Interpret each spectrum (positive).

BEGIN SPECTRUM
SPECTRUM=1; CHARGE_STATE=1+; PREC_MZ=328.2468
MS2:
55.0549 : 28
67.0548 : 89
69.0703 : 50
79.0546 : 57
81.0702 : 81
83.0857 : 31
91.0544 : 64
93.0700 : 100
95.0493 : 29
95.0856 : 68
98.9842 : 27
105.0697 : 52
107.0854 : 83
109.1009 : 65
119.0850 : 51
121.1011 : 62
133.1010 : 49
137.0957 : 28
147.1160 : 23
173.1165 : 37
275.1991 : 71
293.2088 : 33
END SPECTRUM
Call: Ion C18H34NO4+, likely [M+NH4]+ of C18H30O4; structure open. (p = 0.96). Elutes at 223 s.
Annotated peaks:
55.0549: C4H7+
67.0548: C5H7+
69.0703: C5H9+
79.0546: C6H7+
81.0702: C6H9+
83.0857: C6H11+
91.0544: C7H7+
93.0700: C7H9+
95.0493: C6H7O+
95.0856: C7H11+
105.0697: C8H9+
107.0854: C8H11+
109.1009: C8H13+
119.0850: C9H11+
121.1011: C9H13+
133.1010: C10H13+ (C8H21NO4 lost)
137.0957: C9H13O+ (C9H21NO3 lost)

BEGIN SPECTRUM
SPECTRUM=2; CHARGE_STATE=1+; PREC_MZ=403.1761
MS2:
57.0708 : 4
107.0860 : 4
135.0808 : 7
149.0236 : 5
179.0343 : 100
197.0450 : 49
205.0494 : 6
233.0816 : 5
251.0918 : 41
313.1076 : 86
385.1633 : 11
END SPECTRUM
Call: Ion C22H27O7+, likely [M+H]+ of C22H26O7; structure open. (p = 0.98). Elutes at 215 s.
Annotated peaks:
57.0708: C4H9+
107.0860: C8H11+
135.0808: C9H11O+
149.0236: C8H5O3+
179.0343: C9H7O4+
197.0450: C9H9O5+
205.0494: C11H9O4+ (C11H18O3 lost)
233.0816: C13H13O4+ (C9H14O3 lost)
251.0918: C13H15O5+ (C9H12O2 lost)
313.1076: C18H17O5+ (C4H10O2 lost)
385.1633: C22H25O6+ (H2O lost)
Ranked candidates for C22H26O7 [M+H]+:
COc1ccc(C2CC(=O)c3c(O)cc(OC)c(CC(O)C(C)(C)O)c3O2)cc1 (in silico) (0.11)
none of these (0.89)

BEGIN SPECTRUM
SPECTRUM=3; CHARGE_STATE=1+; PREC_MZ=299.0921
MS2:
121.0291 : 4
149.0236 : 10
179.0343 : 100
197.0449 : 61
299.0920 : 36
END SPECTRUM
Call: Best ion formula, uncertain: C17H15O5+. May be an in-source fragment. (p = 0.51). Elutes at 217 s.
Annotated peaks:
121.0291: C7H5O2+ (C10H10O3 lost)
149.0236: C8H5O3+ (C9H10O2 lost)
179.0343: C9H7O4+ (C8H8O lost)
197.0449: C9H9O5+ (C8H6 lost)
299.0920: C17H15O5+ (precursor)

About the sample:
Organism: Mallotus paniculatus
Instrument: Q Exactive
This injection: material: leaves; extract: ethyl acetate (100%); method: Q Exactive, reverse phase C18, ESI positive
Dataset: sdiv ecometabolomics toydataset
